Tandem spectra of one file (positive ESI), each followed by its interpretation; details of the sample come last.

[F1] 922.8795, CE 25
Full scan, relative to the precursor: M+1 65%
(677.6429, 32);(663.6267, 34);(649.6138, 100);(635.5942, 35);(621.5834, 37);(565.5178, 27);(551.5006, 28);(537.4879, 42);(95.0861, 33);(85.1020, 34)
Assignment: Likely formula C58H112O6 ([M+NH4]+, ion C58H116NO6+). Likely class: Glycerolipids. tR 17.4 min.
Fragment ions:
  649.6138 = C42H81O4+
  621.5834 = C40H77O4+
  95.0861 = C7H11+
  85.1020 = C6H13+

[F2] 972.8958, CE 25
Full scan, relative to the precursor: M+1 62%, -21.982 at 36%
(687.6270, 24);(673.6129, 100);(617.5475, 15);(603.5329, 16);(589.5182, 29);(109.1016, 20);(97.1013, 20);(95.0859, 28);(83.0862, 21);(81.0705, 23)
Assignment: Lipid: TG 59:3 (C62H114O6, [M+NH4]+). tR 17.2 min.
Fragment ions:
  109.1016 = C8H13+
  97.1013 = C7H13+
  95.0859 = C7H11+
  83.0862 = C6H11+
  81.0705 = C6H9+

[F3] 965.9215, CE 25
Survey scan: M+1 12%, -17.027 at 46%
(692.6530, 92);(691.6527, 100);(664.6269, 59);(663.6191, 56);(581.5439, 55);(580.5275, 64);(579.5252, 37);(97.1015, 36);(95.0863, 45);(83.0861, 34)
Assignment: Composition C60H121N2O6+; not identified further. This ion alone may not settle the call. tR 17.5 min.
Fragment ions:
  664.6269 = C42H82NO4+
  97.1015 = C7H13+
  95.0863 = C7H11+
  83.0861 = C6H11+

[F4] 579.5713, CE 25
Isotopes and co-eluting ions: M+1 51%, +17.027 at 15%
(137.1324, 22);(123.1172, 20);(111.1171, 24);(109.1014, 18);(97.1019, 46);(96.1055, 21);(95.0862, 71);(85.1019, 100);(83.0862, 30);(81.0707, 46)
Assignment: Ion C38H75O3+; neutral C38H74O3, RDBE 2; structure open. tR 17.4 min.
Fragment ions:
  137.1324 = C10H17+
  123.1172 = C9H15+
  111.1171 = C8H15+
  109.1014 = C8H13+
  97.1019 = C7H13+
  95.0862 = C7H11+
  85.1019 = C6H13+
  83.0862 = C6H11+
  81.0707 = C6H9+

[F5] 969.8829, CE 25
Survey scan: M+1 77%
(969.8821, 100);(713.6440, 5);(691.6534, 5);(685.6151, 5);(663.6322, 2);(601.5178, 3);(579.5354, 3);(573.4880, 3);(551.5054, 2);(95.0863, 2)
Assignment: Ion formula probably C61H118NaO6+. tR 17.7 min.
Fragment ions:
  969.8821 = C61H118NaO6+ (precursor)
  713.6440 = C45H86NaO4+
  685.6151 = C43H82NaO4+
  663.6322 = C43H83O4+
  601.5178 = C37H70NaO4+
  573.4880 = C35H66NaO4+
  95.0863 = C7H11+

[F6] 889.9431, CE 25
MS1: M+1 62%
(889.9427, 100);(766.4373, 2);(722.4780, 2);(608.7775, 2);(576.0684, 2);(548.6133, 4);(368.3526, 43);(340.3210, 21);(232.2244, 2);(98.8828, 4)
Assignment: Unassigned. tR 17.6 min.

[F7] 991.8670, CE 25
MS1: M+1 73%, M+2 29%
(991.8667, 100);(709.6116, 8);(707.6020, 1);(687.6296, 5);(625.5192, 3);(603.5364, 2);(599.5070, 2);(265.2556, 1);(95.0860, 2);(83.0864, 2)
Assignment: Ion formula probably C63H116NaO6+. tR 17.3 min.
Fragment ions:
  991.8667 = C63H116NaO6+ (precursor)
  709.6116 = C45H82NaO4+
  625.5192 = C39H70NaO4+
  599.5070 = C39H67O4+
  95.0860 = C7H11+
  83.0864 = C6H11+

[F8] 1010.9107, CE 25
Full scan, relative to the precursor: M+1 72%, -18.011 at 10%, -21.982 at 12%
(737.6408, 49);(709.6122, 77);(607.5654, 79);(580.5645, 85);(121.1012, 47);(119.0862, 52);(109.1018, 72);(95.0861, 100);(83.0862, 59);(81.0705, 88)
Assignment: Composition C65H120NO6+; not identified further. Likely class: Glycerolipids. tR 17.2 min.
Fragment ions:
  121.1012 = C9H13+
  119.0862 = C9H11+
  109.1018 = C8H13+
  95.0861 = C7H11+
  83.0862 = C6H11+
  81.0705 = C6H9+

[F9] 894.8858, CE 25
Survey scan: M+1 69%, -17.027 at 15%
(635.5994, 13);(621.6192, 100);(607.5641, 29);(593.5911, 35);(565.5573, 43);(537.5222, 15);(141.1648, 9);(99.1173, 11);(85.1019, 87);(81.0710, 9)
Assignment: Ion formula probably C57H116NO5+. tR 17.6 min.
Fragment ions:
  621.6192 = C41H81O3+
  593.5911 = C39H77O3+
  565.5573 = C37H73O3+
  141.1648 = C10H21+
  99.1173 = C7H15+
  85.1019 = C6H13+
  81.0710 = C6H9+

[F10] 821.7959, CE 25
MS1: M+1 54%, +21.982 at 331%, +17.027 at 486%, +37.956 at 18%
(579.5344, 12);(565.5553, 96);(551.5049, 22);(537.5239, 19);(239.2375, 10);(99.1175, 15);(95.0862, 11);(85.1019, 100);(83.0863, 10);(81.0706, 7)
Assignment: Ion formula probably C53H105O5+. tR 17.2 min.
Fragment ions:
  551.5049 = C35H67O4+
  239.2375 = C16H31O+
  99.1175 = C7H15+
  95.0862 = C7H11+
  85.1019 = C6H13+
  83.0863 = C6H11+
  81.0706 = C6H9+

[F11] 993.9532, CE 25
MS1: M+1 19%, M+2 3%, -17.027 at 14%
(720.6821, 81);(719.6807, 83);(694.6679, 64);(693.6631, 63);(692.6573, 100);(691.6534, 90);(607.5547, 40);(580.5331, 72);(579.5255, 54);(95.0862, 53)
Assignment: Composition C62H125N2O6+; not identified further. This ion alone may not settle the call. tR 17.7 min.
Fragment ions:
  692.6573 = C44H86NO4+
  580.5331 = C36H70NO4+
  95.0862 = C7H11+

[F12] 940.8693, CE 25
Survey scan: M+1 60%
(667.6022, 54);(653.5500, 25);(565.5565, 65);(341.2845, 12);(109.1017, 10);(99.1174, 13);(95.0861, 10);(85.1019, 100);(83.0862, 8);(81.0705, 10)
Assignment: Likely formula C61H110O5 ([M+NH4]+, ion C61H114NO5+). Likely class: Glycerolipids. tR 17.1 min.
Fragment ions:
  565.5565 = C37H73O3+
  341.2845 = C24H37O+
  109.1017 = C8H13+
  99.1174 = C7H15+
  95.0861 = C7H11+
  85.1019 = C6H13+
  83.0862 = C6H11+
  81.0705 = C6H9+

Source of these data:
Source: Homo sapiens
Instrument: Thermo Q Exactive Orbitrap
Run details: blank injection
Extract: methanol-chloroform lipid extraction
Medium: DMEM with 10% fetal bovine serum
Method: positive ion mode
Material: renal cancer cells
Strain: RCC4
Genotype: control shRNA (shNC)
Dataset: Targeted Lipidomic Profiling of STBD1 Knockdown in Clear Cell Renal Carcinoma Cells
